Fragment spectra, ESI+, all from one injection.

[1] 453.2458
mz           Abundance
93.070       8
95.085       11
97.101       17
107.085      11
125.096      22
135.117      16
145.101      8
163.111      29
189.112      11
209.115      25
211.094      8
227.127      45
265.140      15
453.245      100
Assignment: Ion formula C22H38NaO8+; adduct and structure open. Another ion of the same compound would help confirm this. Observed at 4.2 min.
Assigned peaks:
- 93.070 = C7H9+
- 95.085 = C7H11+
- 97.101 = C7H13+
- 107.085 = C8H11+
- 135.117 = C10H15+
- 145.101 = C11H13+
- 163.111 = C11H15O+
- 189.112 = C9H17O4+
- 209.115 = C10H18NaO3+
- 211.094 = C9H16NaO4+
- 227.127 = C12H19O4+
- 265.140 = C13H22NaO4+
- 453.245 = C22H38NaO8+ precursor

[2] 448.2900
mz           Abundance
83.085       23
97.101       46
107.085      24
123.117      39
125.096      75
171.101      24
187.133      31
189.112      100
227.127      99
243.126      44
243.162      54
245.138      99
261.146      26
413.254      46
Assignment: Ion formula C22H42NO8+; adduct and structure open. Observed at 4.3 min.
Assigned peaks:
- 83.085 = C6H11+
- 97.101 = C7H13+
- 107.085 = C8H11+
- 123.117 = C9H15+
- 171.101 = C9H15O3+
- 187.133 = C10H19O3+
- 189.112 = C9H17O4+
- 227.127 = C12H19O4+
- 245.138 = C12H21O5+
- 413.254 = C22H37O7+ (loss of H2O + NH3)

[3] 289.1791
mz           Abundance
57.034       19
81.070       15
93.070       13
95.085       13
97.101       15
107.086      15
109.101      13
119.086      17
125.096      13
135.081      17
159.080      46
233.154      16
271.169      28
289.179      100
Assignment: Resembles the [M+H-H2O]+ spectrum of FA 18:3;O2 (m/z 293.2111); the precursor differs by -H4. (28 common, 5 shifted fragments) That gives C18H25O3+. The scaffold is a hypothesis. Observed at 4.4 min.
Assigned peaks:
- 57.034 = C3H5O+
- 81.070 = C6H9+
- 93.070 = C7H9+
- 95.085 = C7H11+
- 97.101 = C7H13+
- 107.086 = C8H11+
- 109.101 = C8H13+
- 119.086 = C9H11+
- 159.080 = C11H11O+
- 271.169 = C18H23O2+ (loss of H2O)
- 289.179 = C18H25O3+ precursor

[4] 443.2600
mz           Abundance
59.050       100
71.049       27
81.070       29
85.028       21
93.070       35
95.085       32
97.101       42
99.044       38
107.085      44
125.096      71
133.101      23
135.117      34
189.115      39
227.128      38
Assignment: Ion formula C23H39O8+; adduct and structure open. Observed at 4.4 min.
Assigned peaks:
- 59.050 = C3H7O+
- 71.049 = C4H7O+
- 81.070 = C6H9+
- 85.028 = C4H5O2+
- 93.070 = C7H9+
- 95.085 = C7H11+
- 97.101 = C7H13+
- 99.044 = C5H7O2+
- 107.085 = C8H11+
- 133.101 = C10H13+
- 135.117 = C10H15+
- 227.128 = C12H19O4+

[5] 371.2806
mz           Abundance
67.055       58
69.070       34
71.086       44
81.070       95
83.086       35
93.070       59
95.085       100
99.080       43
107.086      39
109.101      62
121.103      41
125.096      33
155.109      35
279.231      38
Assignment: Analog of MG 16:1; mass difference +42.0106, +C2H2O. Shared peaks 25, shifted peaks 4. That gives C21H38O5 ([M+H]+). The formula is firmer than the structure. Observed at 4.5 min.
Assigned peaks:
- 67.055 = C5H7+
- 69.070 = C5H9+
- 71.086 = C5H11+
- 81.070 = C6H9+
- 83.086 = C6H11+
- 93.070 = C7H9+
- 95.085 = C7H11+
- 99.080 = C6H11O+
- 107.086 = C8H11+
- 109.101 = C8H13+
- 279.231 = C18H31O2+ (loss of C3H8O3)

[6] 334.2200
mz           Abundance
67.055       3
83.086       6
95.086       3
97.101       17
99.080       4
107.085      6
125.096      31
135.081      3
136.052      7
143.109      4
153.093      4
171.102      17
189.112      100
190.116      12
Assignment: Ion C16H32NO6+, likely [M+NH4]+ of C16H28O6; structure open. Observed at 4.6 min.
Possible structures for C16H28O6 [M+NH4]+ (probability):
- 0.29 9-(hexanoyloxymethoxy)-9-oxononanoic acid, CCCCCC(=O)OCOC(=O)CCCCCCCC(=O)O
- 0.71 other
Assigned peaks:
- 83.086 = C6H11+
- 97.101 = C7H13+
- 107.085 = C8H11+
- 171.102 = C9H15O3+
- 189.112 = C9H17O4+

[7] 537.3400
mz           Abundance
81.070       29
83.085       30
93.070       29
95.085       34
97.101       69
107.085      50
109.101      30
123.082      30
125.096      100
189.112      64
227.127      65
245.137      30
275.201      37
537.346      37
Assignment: Ion formula C30H49O8+; adduct and structure open. Observed at 4.7 min.
Assigned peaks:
- 81.070 = C6H9+
- 83.085 = C6H11+
- 93.070 = C7H9+
- 95.085 = C7H11+
- 97.101 = C7H13+
- 107.085 = C8H11+
- 109.101 = C8H13+
- 189.112 = C9H17O4+
- 227.127 = C12H19O4+
- 245.137 = C12H21O5+
- 275.201 = C18H27O2+
- 537.346 = C30H49O8+ precursor

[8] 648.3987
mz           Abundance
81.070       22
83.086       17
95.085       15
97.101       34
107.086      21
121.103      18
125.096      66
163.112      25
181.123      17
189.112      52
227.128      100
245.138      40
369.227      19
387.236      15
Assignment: Ion C32H58NO12+, likely [M+NH4]+ of C32H54O12; structure open. Observed at 4.7 min.
Assigned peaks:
- 81.070 = C6H9+
- 83.086 = C6H11+
- 95.085 = C7H11+
- 97.101 = C7H13+
- 107.086 = C8H11+
- 163.112 = C11H15O+
- 181.123 = C11H17O2+
- 189.112 = C9H17O4+
- 227.128 = C12H19O4+
- 245.138 = C12H21O5+
- 369.227 = C20H33O6+
- 387.236 = C20H35O7+

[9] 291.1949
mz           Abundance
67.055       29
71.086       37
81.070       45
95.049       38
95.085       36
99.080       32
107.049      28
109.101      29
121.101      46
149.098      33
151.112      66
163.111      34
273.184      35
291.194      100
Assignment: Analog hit: FA 18:3;O2 | [M+H-H2O]+ | delta -2.0157 | -H2. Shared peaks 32, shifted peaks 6. Ion formula C18H27O3+. Treat the relationship as a lead only. Observed at 4.8 min.
Assigned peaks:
- 67.055 = C5H7+
- 71.086 = C5H11+
- 81.070 = C6H9+
- 95.049 = C6H7O+
- 95.085 = C7H11+
- 99.080 = C6H11O+
- 107.049 = C7H7O+
- 109.101 = C8H13+
- 163.111 = C11H15O+
- 273.184 = C18H25O2+ (loss of H2O)
- 291.194 = C18H27O3+ precursor

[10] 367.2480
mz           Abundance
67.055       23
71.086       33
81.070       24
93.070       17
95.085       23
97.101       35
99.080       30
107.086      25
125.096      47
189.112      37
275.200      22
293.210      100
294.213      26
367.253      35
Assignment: Tentative composition C21H35O5+. Observed at 4.8 min.
Assigned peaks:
- 67.055 = C5H7+
- 71.086 = C5H11+
- 81.070 = C6H9+
- 93.070 = C7H9+
- 95.085 = C7H11+
- 97.101 = C7H13+
- 99.080 = C6H11O+
- 107.086 = C8H11+
- 189.112 = C9H17O4+
- 275.200 = C18H27O2+ (loss of C3H8O3)
- 293.210 = C18H29O3+ (loss of C3H6O2)

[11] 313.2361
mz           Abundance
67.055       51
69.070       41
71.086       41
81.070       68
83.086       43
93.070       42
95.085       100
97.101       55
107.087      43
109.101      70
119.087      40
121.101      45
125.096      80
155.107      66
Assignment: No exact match. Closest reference: FA 18:3;O ([M+H]+ 295.2268), shifted by +18.0106 (+H2O). 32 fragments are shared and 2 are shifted. That gives C18H33O4+. Suggests water added: a hydrated form, or a less dehydrated ion of the same compound. Treat the relationship as a lead only. Observed at 4.9 min.
Assigned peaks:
- 67.055 = C5H7+
- 69.070 = C5H9+
- 71.086 = C5H11+
- 81.070 = C6H9+
- 83.086 = C6H11+
- 93.070 = C7H9+
- 95.085 = C7H11+
- 97.101 = C7H13+
- 107.087 = C8H11+
- 109.101 = C8H13+
- 155.107 = C9H15O2+

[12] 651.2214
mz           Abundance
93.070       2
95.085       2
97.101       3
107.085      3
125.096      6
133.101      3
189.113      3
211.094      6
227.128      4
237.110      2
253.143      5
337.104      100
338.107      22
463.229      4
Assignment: Ion formula C36H36NaO10+; adduct and structure open. Observed at 4.9 min.
Assigned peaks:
- 211.094 = C9H16NaO4+
- 227.128 = C12H19O4+
- 337.104 = C18H18NaO5+

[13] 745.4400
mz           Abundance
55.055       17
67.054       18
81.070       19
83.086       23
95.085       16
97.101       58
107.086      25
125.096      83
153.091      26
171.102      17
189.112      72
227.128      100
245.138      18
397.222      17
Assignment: Ion C38H65O14+, likely [M+H]+ of C38H64O14; structure open. Observed at 5.1 min.
Assigned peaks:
- 55.055 = C4H7+
- 67.054 = C5H7+
- 81.070 = C6H9+
- 83.086 = C6H11+
- 95.085 = C7H11+
- 97.101 = C7H13+
- 107.086 = C8H11+
- 153.091 = C9H13O2+
- 171.102 = C9H15O3+
- 189.112 = C9H17O4+
- 227.128 = C12H19O4+
- 245.138 = C12H21O5+
- 397.222 = C21H33O7+

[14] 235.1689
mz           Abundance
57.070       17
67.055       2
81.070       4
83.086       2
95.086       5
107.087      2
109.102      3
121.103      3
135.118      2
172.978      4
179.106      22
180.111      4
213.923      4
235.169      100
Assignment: Ion C15H23O2+, likely [M+H]+ of C15H22O2; structure open. Observed at 5.2 min.
Possible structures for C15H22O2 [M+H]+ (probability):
- 0.22 3,5-Ditert-butyl-4-hydroxybenzaldehyde, CC(C)(C)c1cc(C=O)cc(C(C)(C)C)c1O
- 0.13 3,5-Di-tert-butylsalicylaldehyde, CC(C)(C)c1cc(C=O)c(O)c(C(C)(C)C)c1
- 0.04 3,5-Di-tert-butylbenzoic acid, CC(C)(C)c1cc(C(=O)O)cc(C(C)(C)C)c1
- 0.61 other
Assigned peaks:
- 57.070 = C4H9+
- 67.055 = C5H7+
- 81.070 = C6H9+
- 83.086 = C6H11+
- 95.086 = C7H11+
- 107.087 = C8H11+
- 109.102 = C8H13+
- 179.106 = C11H15O2+ (loss of C4H8)
- 235.169 = C15H23O2+ precursor

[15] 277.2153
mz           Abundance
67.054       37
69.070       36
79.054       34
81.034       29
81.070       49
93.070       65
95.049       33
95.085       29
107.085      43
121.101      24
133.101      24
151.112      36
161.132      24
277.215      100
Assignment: Ion formula C18H29O2+; adduct and structure open. Observed at 5.2 min.
Assigned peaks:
- 67.054 = C5H7+
- 69.070 = C5H9+
- 79.054 = C6H7+
- 81.034 = C5H5O+
- 81.070 = C6H9+
- 93.070 = C7H9+
- 95.049 = C6H7O+
- 95.085 = C7H11+
- 107.085 = C8H11+
- 133.101 = C10H13+
- 151.112 = C10H15O+
- 161.132 = C12H17+
- 277.215 = C18H29O2+ precursor

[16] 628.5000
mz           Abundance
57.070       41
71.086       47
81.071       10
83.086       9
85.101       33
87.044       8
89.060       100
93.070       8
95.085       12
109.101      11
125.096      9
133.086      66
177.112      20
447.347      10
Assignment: Ion C32H70NO10+, likely [M+NH4]+ of C32H66O10; structure open. Class: Organooxygen compounds. Observed at 5.5 min.
Possible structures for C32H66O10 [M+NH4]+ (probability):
- 0.50 CCCCCCCCCCCCCCOCCOCCOCCOCCOCCOCCOCCOCCOCCO
- 0.50 other
Assigned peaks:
- 57.070 = C4H9+
- 71.086 = C5H11+
- 81.071 = C6H9+
- 83.086 = C6H11+
- 85.101 = C6H13+
- 87.044 = C4H7O2+
- 89.060 = C4H9O2+
- 93.070 = C7H9+
- 95.085 = C7H11+
- 109.101 = C8H13+
- 133.086 = C6H13O3+
- 177.112 = C8H17O4+

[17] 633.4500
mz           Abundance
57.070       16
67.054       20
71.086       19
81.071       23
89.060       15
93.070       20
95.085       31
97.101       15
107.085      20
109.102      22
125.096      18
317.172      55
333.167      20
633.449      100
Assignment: Ion C32H66NaO10+, likely [M+Na]+ of C32H66O10; structure open. Another ion of the same compound would help confirm this. Observed at 5.5 min.
Assigned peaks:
- 57.070 = C4H9+
- 67.054 = C5H7+
- 71.086 = C5H11+
- 81.071 = C6H9+
- 89.060 = C4H9O2+
- 93.070 = C7H9+
- 95.085 = C7H11+
- 97.101 = C7H13+
- 107.085 = C8H11+
- 109.102 = C8H13+
- 633.449 = C32H66NaO10+ precursor

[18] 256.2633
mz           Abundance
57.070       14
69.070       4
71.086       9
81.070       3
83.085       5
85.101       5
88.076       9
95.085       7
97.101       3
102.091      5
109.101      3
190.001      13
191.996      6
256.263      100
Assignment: Ion C16H34NO+, likely [M+H]+ of C16H33NO; structure open. Observed at 5.6 min.
Possible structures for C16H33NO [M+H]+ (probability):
- 0.27 Palmitamide, CCCCCCCCCCCCCCCC(N)=O
- 0.73 other
Assigned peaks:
- 57.070 = C4H9+
- 69.070 = C5H9+
- 71.086 = C5H11+
- 81.070 = C6H9+
- 83.085 = C6H11+
- 85.101 = C6H13+
- 88.076 = C4H10NO+
- 95.085 = C7H11+
- 97.101 = C7H13+
- 102.091 = C5H12NO+
- 109.101 = C8H13+
- 256.263 = C16H34NO+ precursor

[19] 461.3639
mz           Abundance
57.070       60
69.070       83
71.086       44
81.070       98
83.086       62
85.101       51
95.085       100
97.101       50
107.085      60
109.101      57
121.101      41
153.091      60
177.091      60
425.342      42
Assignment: Ion formula C29H49O4+; adduct and structure open. Observed at 5.6 min.
Assigned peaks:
- 57.070 = C4H9+
- 69.070 = C5H9+
- 71.086 = C5H11+
- 81.070 = C6H9+
- 83.086 = C6H11+
- 85.101 = C6H13+
- 95.085 = C7H11+
- 97.101 = C7H13+
- 107.085 = C8H11+
- 109.101 = C8H13+
- 153.091 = C9H13O2+
- 177.091 = C11H13O2+
- 425.342 = C29H45O2+ (loss of 2 H2O)

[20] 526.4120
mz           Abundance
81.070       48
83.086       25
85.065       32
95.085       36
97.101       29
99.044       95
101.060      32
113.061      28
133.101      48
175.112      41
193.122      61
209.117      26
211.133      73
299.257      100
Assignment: Ion C30H56NO6+, likely [M+NH4]+ of C30H52O6; structure open. Observed at 5.6 min.
Assigned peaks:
- 81.070 = C6H9+
- 83.086 = C6H11+
- 85.065 = C5H9O+
- 95.085 = C7H11+
- 97.101 = C7H13+
- 99.044 = C5H7O2+
- 101.060 = C5H9O2+
- 133.101 = C10H13+
- 175.112 = C12H15O+
- 193.122 = C12H17O2+
- 209.117 = C12H17O3+
- 211.133 = C12H19O3+
- 299.257 = C18H35O3+

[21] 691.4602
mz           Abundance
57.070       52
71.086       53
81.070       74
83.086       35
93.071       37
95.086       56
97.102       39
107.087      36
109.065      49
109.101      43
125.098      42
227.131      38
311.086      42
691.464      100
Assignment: Ion C34H68NaO12+, likely [M+Na]+ of C34H68O12; structure open. Another ion of the same compound would help confirm this. Observed at 5.6 min.
Assigned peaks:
- 57.070 = C4H9+
- 71.086 = C5H11+
- 81.070 = C6H9+
- 83.086 = C6H11+
- 93.071 = C7H9+
- 95.086 = C7H11+
- 97.102 = C7H13+
- 109.065 = C7H9O+
- 109.101 = C8H13+
- 691.464 = C34H68NaO12+ precursor

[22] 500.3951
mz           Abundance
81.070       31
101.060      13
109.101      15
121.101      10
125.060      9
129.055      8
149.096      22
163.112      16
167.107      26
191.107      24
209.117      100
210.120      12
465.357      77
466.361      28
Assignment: Ion C28H54NO6+, likely [M+NH4]+ of C28H50O6; structure open. Observed at 5.8 min.
Assigned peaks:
- 81.070 = C6H9+
- 101.060 = C5H9O2+
- 109.101 = C8H13+
- 125.060 = C7H9O2+
- 129.055 = C6H9O3+
- 163.112 = C11H15O+
- 167.107 = C10H15O2+
- 191.107 = C12H15O2+
- 209.117 = C12H17O3+
- 465.357 = C28H49O5+ (loss of H2O + NH3)

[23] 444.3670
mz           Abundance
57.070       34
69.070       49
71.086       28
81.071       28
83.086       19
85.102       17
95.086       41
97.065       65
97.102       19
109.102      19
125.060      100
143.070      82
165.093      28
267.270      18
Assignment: Ion C25H50NO5+, likely [M+NH4]+ of C25H46O5; structure open. Observed at 5.9 min.
Assigned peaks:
- 57.070 = C4H9+
- 69.070 = C5H9+
- 71.086 = C5H11+
- 81.071 = C6H9+
- 83.086 = C6H11+
- 85.102 = C6H13+
- 95.086 = C7H11+
- 97.065 = C6H9O+
- 97.102 = C7H13+
- 109.102 = C8H13+
- 125.060 = C7H9O2+
- 143.070 = C7H11O3+
- 267.270 = C18H35O+

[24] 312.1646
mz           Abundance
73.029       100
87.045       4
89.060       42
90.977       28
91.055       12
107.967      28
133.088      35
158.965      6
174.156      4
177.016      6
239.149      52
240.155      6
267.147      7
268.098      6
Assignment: Ion formula C12H26NO8+; adduct and structure open. Observed at 6.2 min.
Assigned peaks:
- 73.029 = C3H5O2+
- 89.060 = C4H9O2+
- 91.055 = C7H7+
- 239.149 = C10H23O6+ (loss of C2H3NO2)

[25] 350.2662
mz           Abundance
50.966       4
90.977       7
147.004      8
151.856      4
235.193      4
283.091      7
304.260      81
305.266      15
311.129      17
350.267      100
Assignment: Ion formula C19H37NNaO3+; adduct and structure open. Another ion of the same compound would help confirm this. Observed at 6.7 min.
Assigned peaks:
- 304.260 = C18H35NNaO+ (loss of CH2O2)
- 350.267 = C19H37NNaO3+ precursor

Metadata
Organism or sample type: Homo sapiens
Instrument: Q Exactive
Preparation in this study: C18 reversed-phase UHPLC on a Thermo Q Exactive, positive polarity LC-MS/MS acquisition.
Method: C18 RP-UHPLC, positive mode, Q Exactive
Material: feces
Title: ONR HumanStudy
Repository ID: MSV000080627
